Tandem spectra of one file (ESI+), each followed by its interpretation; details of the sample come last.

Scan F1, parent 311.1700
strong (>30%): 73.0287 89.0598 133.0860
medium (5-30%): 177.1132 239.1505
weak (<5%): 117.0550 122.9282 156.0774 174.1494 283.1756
Likely formula C13H26O8 ([M+H]+, ion C13H27O8+). Likely class: Carboxylic acids and derivatives. It comes off at 37 s.
Fragment ions: 283.1756: C12H27O7+ (CO lost); 177.1132: C8H17O4+; 133.0860: C6H13O3+; 89.0598: C4H9O2+; 73.0287: C3H5O2+
Structure candidates for C13H26O8 [M+H]+, most likely first: O=COCCOCCOCCOCCOCCOCCO: 58%; O=C(O)CCOCCOCCOCCOCCOCCO: 3%; something else: 39%

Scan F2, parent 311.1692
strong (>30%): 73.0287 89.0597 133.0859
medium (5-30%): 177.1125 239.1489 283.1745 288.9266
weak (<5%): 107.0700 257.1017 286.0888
Likely formula C13H26O8 ([M+H]+, ion C13H27O8+). Likely class: Carboxylic acids and derivatives. It comes off at 78 s.
Fragment ions: 283.1745: C12H27O7+ (CO lost); 239.1489: C10H23O6+ (C3H4O2 lost); 177.1125: C8H17O4+; 133.0859: C6H13O3+; 89.0597: C4H9O2+; 73.0287: C3H5O2+
Structure candidates for C13H26O8 [M+H]+, most likely first: O=COCCOCCOCCOCCOCCOCCO: 58%; O=C(O)CCOCCOCCOCCOCCOCCO: 3%; something else: 39%

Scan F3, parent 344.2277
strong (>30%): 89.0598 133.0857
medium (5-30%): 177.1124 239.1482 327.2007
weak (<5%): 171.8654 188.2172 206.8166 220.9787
C14H30O8, seen as [M+NH4]+; assigned to heptaethylene glycol, OCCOCCOCCOCCOCCOCCOCCO. Likely class: Organooxygen compounds. It comes off at 63 s.
Fragment ions: 327.2007: C14H31O8+ (NH3 lost); 239.1482: C10H23O6+ (*OCCOCCOCCOCCOCCO); 177.1124: C8H17O4+ (*CCOCCOCCOCCO); 133.0857: C6H13O3+ (*CCOCCOCCO); 89.0598: C4H9O2+ (*CCOCCO)
Structure candidates for C14H30O8 [M+NH4]+, most likely first: heptaethylene glycol, OCCOCCOCCOCCOCCOCCOCCO: 95%; something else: 5%

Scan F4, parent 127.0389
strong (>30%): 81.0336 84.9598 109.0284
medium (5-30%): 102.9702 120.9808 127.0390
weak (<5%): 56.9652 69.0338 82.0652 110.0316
Ion formula C6H7O3+; adduct and structure open. It comes off at 63 s.
Fragment ions: 127.0390: C6H7O3+ precursor; 109.0284: C6H5O2+ (H2O lost); 81.0336: C5H5O+ (CH2O2 lost)

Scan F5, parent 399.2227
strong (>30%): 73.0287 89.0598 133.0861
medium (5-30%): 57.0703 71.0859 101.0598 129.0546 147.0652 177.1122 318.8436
Likely formula C17H34O10 ([M+H]+, ion C17H35O10+). It comes off at 31 s.
Fragment ions: 177.1122: C8H17O4+; 147.0652: C6H11O4+; 133.0861: C6H13O3+; 129.0546: C6H9O3+; 101.0598: C5H9O2+; 89.0598: C4H9O2+; 73.0287: C3H5O2+; 71.0859: C5H11+; 57.0703: C4H9+
Structure candidates for C17H34O10 [M+H]+, most likely first: O=COCCOCCOCCOCCOCCOCCOCCOCCO (in silico): 17%; O=C(O)CCOCCOCCOCCOCCOCCOCCOCCO: 15%; something else: 68%

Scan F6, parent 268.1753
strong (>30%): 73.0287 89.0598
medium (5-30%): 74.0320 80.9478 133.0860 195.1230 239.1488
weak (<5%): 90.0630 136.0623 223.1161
Likely formula C11H22O6 ([M+NH4]+, ion C11H26NO6+). It comes off at 48 s.
Fragment ions: 239.1488: C10H23O6+ (CH3N lost); 195.1230: C8H19O5+ (C3H7NO lost); 133.0860: C6H13O3+; 89.0598: C4H9O2+; 73.0287: C3H5O2+
Structure candidates for C11H22O6 [M+NH4]+, most likely first: CCOCCOCCOCCOCCOC=O (in silico): 10%; 3-[2-[2-[2-(2-hydroxyethoxy)ethoxy]ethoxy]ethoxy]propanal, O=CCCOCCOCCOCCOCCO: 9%; 2-[2-[2-[2-(oxiran-2-ylmethoxy)ethoxy]ethoxy]ethoxy]ethanol, OCCOCCOCCOCCOCC1CO1: 4%; something else: 77%

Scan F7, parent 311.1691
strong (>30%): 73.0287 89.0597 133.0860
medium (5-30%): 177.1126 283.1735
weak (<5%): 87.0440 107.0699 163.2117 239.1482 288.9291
Likely formula C13H26O8 ([M+H]+, ion C13H27O8+). Likely class: Carboxylic acids and derivatives. It comes off at 57 s.
Fragment ions: 177.1126: C8H17O4+; 133.0860: C6H13O3+; 89.0597: C4H9O2+; 73.0287: C3H5O2+
Structure candidates for C13H26O8 [M+H]+, most likely first: O=COCCOCCOCCOCCOCCOCCO: 58%; O=C(O)CCOCCOCCOCCOCCOCCO: 3%; something else: 39%

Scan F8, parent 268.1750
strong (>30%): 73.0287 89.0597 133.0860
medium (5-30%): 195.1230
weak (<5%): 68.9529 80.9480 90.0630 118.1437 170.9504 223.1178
Likely formula C11H22O6 ([M+NH4]+, ion C11H26NO6+). It comes off at 58 s.
Fragment ions: 195.1230: C8H19O5+ (C3H7NO lost); 133.0860: C6H13O3+; 89.0597: C4H9O2+; 73.0287: C3H5O2+
Structure candidates for C11H22O6 [M+NH4]+, most likely first: CCOCCOCCOCCOCCOC=O (in silico): 10%; 3-[2-[2-[2-(2-hydroxyethoxy)ethoxy]ethoxy]ethoxy]propanal, O=CCCOCCOCCOCCOCCO: 9%; 2-[2-[2-[2-(oxiran-2-ylmethoxy)ethoxy]ethoxy]ethoxy]ethanol, OCCOCCOCCOCCOCC1CO1: 4%; something else: 77%

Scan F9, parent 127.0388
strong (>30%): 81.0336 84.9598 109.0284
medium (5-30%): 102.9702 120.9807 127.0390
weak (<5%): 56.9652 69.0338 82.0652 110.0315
Ion formula C6H7O3+; adduct and structure open. It comes off at 74 s.
Fragment ions: 127.0390: C6H7O3+ precursor; 109.0284: C6H5O2+ (H2O lost); 81.0336: C5H5O+ (CH2O2 lost)

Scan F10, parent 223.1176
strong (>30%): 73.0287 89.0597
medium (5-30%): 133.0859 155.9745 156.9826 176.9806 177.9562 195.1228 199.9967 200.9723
Likely formula C9H18O6 ([M+H]+, ion C9H19O6+). Likely class: Carboxylic acids and derivatives. It comes off at 77 s.
Fragment ions: 195.1228: C8H19O5+ (CO lost); 133.0859: C6H13O3+ (C3H6O3 lost); 89.0597: C4H9O2+; 73.0287: C3H5O2+
Structure candidates for C9H18O6 [M+H]+, most likely first: 2-[2-[2-(2-hydroxyethoxy)ethoxy]ethoxy]ethyl formate, O=COCCOCCOCCOCCO: 62%; something else: 38%

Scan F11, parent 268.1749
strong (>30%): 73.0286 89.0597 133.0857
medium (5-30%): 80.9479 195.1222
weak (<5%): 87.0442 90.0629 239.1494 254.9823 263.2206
Likely formula C11H22O6 ([M+NH4]+, ion C11H26NO6+). It comes off at 79 s.
Fragment ions: 239.1494: C10H23O6+ (CH3N lost); 195.1222: C8H19O5+ (C3H7NO lost); 133.0857: C6H13O3+; 89.0597: C4H9O2+; 87.0442: C4H7O2+; 73.0286: C3H5O2+
Structure candidates for C11H22O6 [M+NH4]+, most likely first: CCOCCOCCOCCOCCOC=O (in silico): 10%; 3-[2-[2-[2-(2-hydroxyethoxy)ethoxy]ethoxy]ethoxy]propanal, O=CCCOCCOCCOCCOCCO: 9%; 2-[2-[2-[2-(oxiran-2-ylmethoxy)ethoxy]ethoxy]ethoxy]ethanol, OCCOCCOCCOCCOCC1CO1: 4%; something else: 77%

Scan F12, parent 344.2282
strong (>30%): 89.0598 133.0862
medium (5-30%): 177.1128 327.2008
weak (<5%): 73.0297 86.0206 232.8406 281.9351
C14H30O8, seen as [M+NH4]+; assigned to heptaethylene glycol, OCCOCCOCCOCCOCCOCCOCCO. Likely class: Organooxygen compounds. It comes off at 52 s.
Fragment ions: 327.2008: C14H31O8+ (NH3 lost); 177.1128: C8H17O4+ (*CCOCCOCCOCCO); 133.0862: C6H13O3+ (*CCOCCOCCO); 89.0598: C4H9O2+ (*CCOCCO)
Structure candidates for C14H30O8 [M+NH4]+, most likely first: heptaethylene glycol, OCCOCCOCCOCCOCCOCCOCCO: 95%; something else: 5%

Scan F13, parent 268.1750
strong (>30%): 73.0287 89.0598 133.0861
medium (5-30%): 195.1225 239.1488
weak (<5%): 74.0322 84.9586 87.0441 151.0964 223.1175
Ion formula C11H26NO6+; adduct and structure open. It comes off at 37 s.
Fragment ions: 239.1488: C10H23O6+ (CH3N lost); 223.1175: C9H19O6+ (C2H7N lost); 195.1225: C8H19O5+ (C3H7NO lost); 151.0964: C6H15O4+; 133.0861: C6H13O3+; 89.0598: C4H9O2+; 87.0441: C4H7O2+; 73.0287: C3H5O2+

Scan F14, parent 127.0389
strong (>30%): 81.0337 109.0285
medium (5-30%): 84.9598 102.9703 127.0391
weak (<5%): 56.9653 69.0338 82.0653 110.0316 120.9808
Ion formula C6H7O3+; adduct and structure open. It comes off at 42 s.
Fragment ions: 127.0391: C6H7O3+ precursor; 109.0285: C6H5O2+ (H2O lost); 81.0337: C5H5O+ (CH2O2 lost)

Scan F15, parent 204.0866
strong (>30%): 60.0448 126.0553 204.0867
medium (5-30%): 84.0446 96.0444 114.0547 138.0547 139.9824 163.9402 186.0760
Ion formula C8H14NO5+; adduct and structure open. It comes off at 45 s.
Fragment ions: 204.0867: C8H14NO5+ precursor; 186.0760: C8H12NO4+ (H2O lost); 138.0547: C7H8NO2+ (CH6O3 lost); 126.0553: C6H8NO2+ (C2H6O3 lost); 114.0547: C5H8NO2+ (C3H6O3 lost); 96.0444: C5H6NO+; 84.0446: C4H6NO+; 60.0448: C2H6NO+

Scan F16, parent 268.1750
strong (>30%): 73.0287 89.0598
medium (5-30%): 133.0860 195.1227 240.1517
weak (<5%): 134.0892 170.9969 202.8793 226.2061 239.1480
Likely formula C11H22O6 ([M+NH4]+, ion C11H26NO6+). It comes off at 68 s.
Fragment ions: 195.1227: C8H19O5+ (C3H7NO lost); 133.0860: C6H13O3+; 89.0598: C4H9O2+; 73.0287: C3H5O2+
Structure candidates for C11H22O6 [M+NH4]+, most likely first: CCOCCOCCOCCOCCOC=O (in silico): 10%; 3-[2-[2-[2-(2-hydroxyethoxy)ethoxy]ethoxy]ethoxy]propanal, O=CCCOCCOCCOCCOCCO: 9%; 2-[2-[2-[2-(oxiran-2-ylmethoxy)ethoxy]ethoxy]ethoxy]ethanol, OCCOCCOCCOCCOCC1CO1: 4%; something else: 77%

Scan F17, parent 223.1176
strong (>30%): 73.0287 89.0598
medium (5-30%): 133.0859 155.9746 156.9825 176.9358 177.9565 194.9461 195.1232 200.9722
Likely formula C9H18O6 ([M+H]+, ion C9H19O6+). It comes off at 35 s.
Fragment ions: 195.1232: C8H19O5+ (CO lost); 133.0859: C6H13O3+ (C3H6O3 lost); 89.0598: C4H9O2+; 73.0287: C3H5O2+
Structure candidates for C9H18O6 [M+H]+, most likely first: 2-[2-[2-(2-hydroxyethoxy)ethoxy]ethoxy]ethyl formate, O=COCCOCCOCCOCCO: 62%; something else: 38%

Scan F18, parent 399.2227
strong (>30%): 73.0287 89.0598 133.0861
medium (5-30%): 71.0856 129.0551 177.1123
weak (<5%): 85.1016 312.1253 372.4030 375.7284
Likely formula C17H34O10 ([M+H]+, ion C17H35O10+). It comes off at 52 s.
Fragment ions: 177.1123: C8H17O4+; 133.0861: C6H13O3+; 129.0551: C6H9O3+; 89.0598: C4H9O2+; 85.1016: C6H13+; 73.0287: C3H5O2+; 71.0856: C5H11+
Structure candidates for C17H34O10 [M+H]+, most likely first: O=COCCOCCOCCOCCOCCOCCOCCOCCO (in silico): 17%; O=C(O)CCOCCOCCOCCOCCOCCOCCOCCO: 15%; something else: 68%

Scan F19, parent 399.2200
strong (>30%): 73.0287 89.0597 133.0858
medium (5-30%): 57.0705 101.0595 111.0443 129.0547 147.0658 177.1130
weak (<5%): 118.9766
Likely formula C17H34O10 ([M+H]+, ion C17H35O10+). It comes off at 73 s.
Fragment ions: 177.1130: C8H17O4+; 147.0658: C6H11O4+; 133.0858: C6H13O3+; 129.0547: C6H9O3+; 111.0443: C6H7O2+; 101.0595: C5H9O2+; 89.0597: C4H9O2+; 73.0287: C3H5O2+; 57.0705: C4H9+
Structure candidates for C17H34O10 [M+H]+, most likely first: O=COCCOCCOCCOCCOCCOCCOCCOCCO (in silico): 17%; O=C(O)CCOCCOCCOCCOCCOCCOCCOCCO: 15%; something else: 68%

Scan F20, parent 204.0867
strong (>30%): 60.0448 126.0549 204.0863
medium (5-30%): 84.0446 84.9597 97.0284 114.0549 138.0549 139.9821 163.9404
Ion formula C8H14NO5+; adduct and structure open. It comes off at 66 s.
Fragment ions: 204.0863: C8H14NO5+ precursor; 138.0549: C7H8NO2+ (CH6O3 lost); 126.0549: C6H8NO2+ (C2H6O3 lost); 114.0549: C5H8NO2+ (C3H6O3 lost); 97.0284: C5H5O2+; 84.0446: C4H6NO+; 60.0448: C2H6NO+

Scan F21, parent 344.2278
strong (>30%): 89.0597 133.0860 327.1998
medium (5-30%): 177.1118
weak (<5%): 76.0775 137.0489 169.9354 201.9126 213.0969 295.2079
C14H30O8, seen as [M+NH4]+; assigned to heptaethylene glycol, OCCOCCOCCOCCOCCOCCOCCO. It comes off at 73 s.
Fragment ions: 327.1998: C14H31O8+ (NH3 lost); 213.0969: C7H17O7+; 177.1118: C8H17O4+ (*CCOCCOCCOCCO); 133.0860: C6H13O3+ (*CCOCCOCCO); 89.0597: C4H9O2+ (*CCOCCO)
Structure candidates for C14H30O8 [M+NH4]+, most likely first: heptaethylene glycol, OCCOCCOCCOCCOCCOCCOCCO: 94%; something else: 6%

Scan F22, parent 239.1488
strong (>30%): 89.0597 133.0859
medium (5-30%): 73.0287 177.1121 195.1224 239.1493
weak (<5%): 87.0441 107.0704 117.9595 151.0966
Ion formula C10H23O6+; adduct and structure open. It comes off at 41 s.
Fragment ions: 239.1493: C10H23O6+ precursor; 195.1224: C8H19O5+ (C2H4O lost); 177.1121: C8H17O4+ (C2H6O2 lost); 133.0859: C6H13O3+; 89.0597: C4H9O2+; 73.0287: C3H5O2+

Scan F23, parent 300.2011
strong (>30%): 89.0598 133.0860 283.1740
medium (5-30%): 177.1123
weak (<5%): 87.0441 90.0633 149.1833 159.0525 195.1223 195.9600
C12H26O7, seen as [M+NH4]+; assigned to Hexaethylene glycol, OCCOCCOCCOCCOCCOCCO. It comes off at 48 s.
Fragment ions: 283.1740: C12H27O7+ (NH3 lost); 133.0860: C6H13O3+ (*CCOCCOCCO); 89.0598: C4H9O2+ (*CCOCCO)
Structure candidates for C12H26O7 [M+NH4]+, most likely first: Hexaethylene glycol, OCCOCCOCCOCCOCCOCCO: 94%; something else: 6%

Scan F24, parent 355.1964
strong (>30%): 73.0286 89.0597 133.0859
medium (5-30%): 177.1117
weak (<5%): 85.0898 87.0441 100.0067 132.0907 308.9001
Likely formula C15H30O9 ([M+H]+, ion C15H31O9+). Likely class: Carboxylic acids and derivatives. It comes off at 70 s.
Fragment ions: 177.1117: C8H17O4+; 133.0859: C6H13O3+; 89.0597: C4H9O2+; 73.0286: C3H5O2+
Structure candidates for C15H30O9 [M+H]+, most likely first: O=COCCOCCOCCOCCOCCOCCOCCO (in silico): 22%; something else: 78%

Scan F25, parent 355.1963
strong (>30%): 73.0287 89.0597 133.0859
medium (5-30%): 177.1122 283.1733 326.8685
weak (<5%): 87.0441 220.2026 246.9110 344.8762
Likely formula C15H30O9 ([M+H]+, ion C15H31O9+). It comes off at 38 s.
Fragment ions: 177.1122: C8H17O4+; 133.0859: C6H13O3+; 89.0597: C4H9O2+; 73.0287: C3H5O2+
Structure candidates for C15H30O9 [M+H]+, most likely first: O=COCCOCCOCCOCCOCCOCCOCCO (in silico): 22%; something else: 78%

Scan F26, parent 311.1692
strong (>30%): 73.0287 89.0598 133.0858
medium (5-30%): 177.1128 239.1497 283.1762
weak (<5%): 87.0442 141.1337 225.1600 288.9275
Likely formula C13H26O8 ([M+H]+, ion C13H27O8+). It comes off at 68 s.
Fragment ions: 283.1762: C12H27O7+ (CO lost); 239.1497: C10H23O6+ (C3H4O2 lost); 177.1128: C8H17O4+; 133.0858: C6H13O3+; 89.0598: C4H9O2+; 73.0287: C3H5O2+
Structure candidates for C13H26O8 [M+H]+, most likely first: O=COCCOCCOCCOCCOCCOCCO: 58%; O=C(O)CCOCCOCCOCCOCCOCCO: 3%; something else: 39%

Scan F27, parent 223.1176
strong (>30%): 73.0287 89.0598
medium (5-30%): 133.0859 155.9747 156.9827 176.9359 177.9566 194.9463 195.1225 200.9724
Likely formula C9H18O6 ([M+H]+, ion C9H19O6+). It comes off at 46 s.
Fragment ions: 195.1225: C8H19O5+ (CO lost); 133.0859: C6H13O3+ (C3H6O3 lost); 89.0598: C4H9O2+; 73.0287: C3H5O2+
Structure candidates for C9H18O6 [M+H]+, most likely first: 2-[2-[2-(2-hydroxyethoxy)ethoxy]ethoxy]ethyl formate, O=COCCOCCOCCOCCO: 62%; something else: 38%

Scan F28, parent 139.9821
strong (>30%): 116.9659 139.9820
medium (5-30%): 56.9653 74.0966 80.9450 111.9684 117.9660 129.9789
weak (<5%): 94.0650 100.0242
Unknown. It comes off at 66 s.

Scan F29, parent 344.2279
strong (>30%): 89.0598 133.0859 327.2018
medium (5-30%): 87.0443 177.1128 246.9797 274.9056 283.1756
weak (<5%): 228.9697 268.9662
C14H30O8, seen as [M+NH4]+; assigned to heptaethylene glycol, OCCOCCOCCOCCOCCOCCOCCO. Likely class: Organooxygen compounds. It comes off at 42 s.
Fragment ions: 327.2018: C14H31O8+ (NH3 lost); 283.1756: C12H27O7+ (*OCCOCCOCCOCCOCCOCCO); 177.1128: C8H17O4+ (*CCOCCOCCOCCO); 133.0859: C6H13O3+ (*CCOCCOCCO); 89.0598: C4H9O2+ (*CCOCCO); 87.0443: C4H7O2+
Structure candidates for C14H30O8 [M+NH4]+, most likely first: heptaethylene glycol, OCCOCCOCCOCCOCCOCCOCCO: 95%; something else: 5%

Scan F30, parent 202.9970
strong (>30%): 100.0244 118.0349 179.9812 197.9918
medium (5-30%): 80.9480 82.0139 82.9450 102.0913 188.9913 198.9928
Not annotated. It comes off at 19 s.

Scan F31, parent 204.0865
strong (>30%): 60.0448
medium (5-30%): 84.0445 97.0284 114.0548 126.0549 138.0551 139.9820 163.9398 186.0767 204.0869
Ion formula C8H14NO5+; adduct and structure open. It comes off at 76 s.
Fragment ions: 204.0869: C8H14NO5+ precursor; 186.0767: C8H12NO4+ (H2O lost); 138.0551: C7H8NO2+ (CH6O3 lost); 126.0549: C6H8NO2+ (C2H6O3 lost); 114.0548: C5H8NO2+ (C3H6O3 lost); 97.0284: C5H5O2+; 84.0445: C4H6NO+; 60.0448: C2H6NO+
Structure candidates, most likely first: CC1=NC2C(O1)OC(CO)C(O)C2O as [M+H]+: 8%; N-acetylglucosamine, CC(=O)NC1C(O)OC(CO)C(O)C1O as [M+H-H2O]+: 6%; N-Acetyl-glucopyranosylamine, CC(=O)NC1OC(CO)C(O)C(O)C1O as [M+H-H2O]+: 4%; something else: 82%

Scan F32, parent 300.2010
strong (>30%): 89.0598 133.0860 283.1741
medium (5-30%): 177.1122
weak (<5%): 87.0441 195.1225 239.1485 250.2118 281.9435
C12H26O7, seen as [M+NH4]+; assigned to Hexaethylene glycol, OCCOCCOCCOCCOCCOCCO. Likely class: Organooxygen compounds. It comes off at 35 s.
Fragment ions: 283.1741: C12H27O7+ (NH3 lost); 133.0860: C6H13O3+ (*CCOCCOCCO); 89.0598: C4H9O2+ (*CCOCCO); 87.0441: C4H7O2+
Structure candidates for C12H26O7 [M+NH4]+, most likely first: Hexaethylene glycol, OCCOCCOCCOCCOCCOCCO: 95%; something else: 5%

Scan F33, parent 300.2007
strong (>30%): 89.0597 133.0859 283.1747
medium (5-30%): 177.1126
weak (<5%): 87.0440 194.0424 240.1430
C12H26O7, seen as [M+NH4]+; assigned to Hexaethylene glycol, OCCOCCOCCOCCOCCOCCO. It comes off at 72 s.
Fragment ions: 283.1747: C12H27O7+ (NH3 lost); 133.0859: C6H13O3+ (*CCOCCOCCO); 89.0597: C4H9O2+ (*CCOCCO)
Structure candidates for C12H26O7 [M+NH4]+, most likely first: Hexaethylene glycol, OCCOCCOCCOCCOCCOCCO: 94%; something else: 6%

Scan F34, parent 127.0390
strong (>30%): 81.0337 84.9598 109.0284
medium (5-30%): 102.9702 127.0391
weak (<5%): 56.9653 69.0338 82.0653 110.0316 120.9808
Ion formula C6H7O3+; adduct and structure open. It comes off at 53 s.
Fragment ions: 127.0391: C6H7O3+ precursor; 109.0284: C6H5O2+ (H2O lost); 81.0337: C5H5O+ (CH2O2 lost)

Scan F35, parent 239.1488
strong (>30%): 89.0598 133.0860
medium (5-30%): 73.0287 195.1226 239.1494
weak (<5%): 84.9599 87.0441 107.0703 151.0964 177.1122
Ion formula C10H23O6+; adduct and structure open. It comes off at 51 s.
Fragment ions: 239.1494: C10H23O6+ precursor; 195.1226: C8H19O5+ (C2H4O lost); 177.1122: C8H17O4+ (C2H6O2 lost); 133.0860: C6H13O3+; 89.0598: C4H9O2+; 73.0287: C3H5O2+

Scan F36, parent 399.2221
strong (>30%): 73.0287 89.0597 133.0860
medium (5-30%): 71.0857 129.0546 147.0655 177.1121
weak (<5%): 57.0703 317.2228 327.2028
Likely formula C17H34O10 ([M+H]+, ion C17H35O10+). It comes off at 63 s.
Fragment ions: 177.1121: C8H17O4+; 147.0655: C6H11O4+; 133.0860: C6H13O3+; 129.0546: C6H9O3+; 89.0597: C4H9O2+; 73.0287: C3H5O2+; 71.0857: C5H11+
Structure candidates for C17H34O10 [M+H]+, most likely first: O=COCCOCCOCCOCCOCCOCCOCCOCCO (in silico): 17%; O=C(O)CCOCCOCCOCCOCCOCCOCCOCCO: 15%; something else: 68%

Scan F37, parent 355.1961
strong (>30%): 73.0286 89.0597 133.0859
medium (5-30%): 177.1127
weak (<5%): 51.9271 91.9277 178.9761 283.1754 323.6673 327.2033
Likely formula C15H30O9 ([M+H]+, ion C15H31O9+). Likely class: Carboxylic acids and derivatives. It comes off at 59 s.
Fragment ions: 283.1754: C12H27O7+ (C3H4O2 lost); 177.1127: C8H17O4+; 133.0859: C6H13O3+; 89.0597: C4H9O2+; 73.0286: C3H5O2+
Structure candidates for C15H30O9 [M+H]+, most likely first: O=COCCOCCOCCOCCOCCOCCOCCO (in silico): 22%; something else: 78%

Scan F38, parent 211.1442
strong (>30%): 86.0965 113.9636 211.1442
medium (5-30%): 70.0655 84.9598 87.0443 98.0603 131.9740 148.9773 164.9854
Likely formula C11H18N2O2 ([M+H]+, ion C11H19N2O2+). It comes off at 47 s.
Fragment ions: 211.1442: C11H19N2O2+ precursor; 98.0603: C5H8NO+; 87.0443: C4H7O2+; 86.0965: C5H12N+; 70.0655: C4H8N+

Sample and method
Source given for the study: environmental samples
Instrument: Q Exactive
Preparation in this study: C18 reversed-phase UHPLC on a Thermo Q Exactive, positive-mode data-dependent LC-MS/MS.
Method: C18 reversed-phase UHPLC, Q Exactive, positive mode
Dataset: EMP 500 Metabolomics
MassIVE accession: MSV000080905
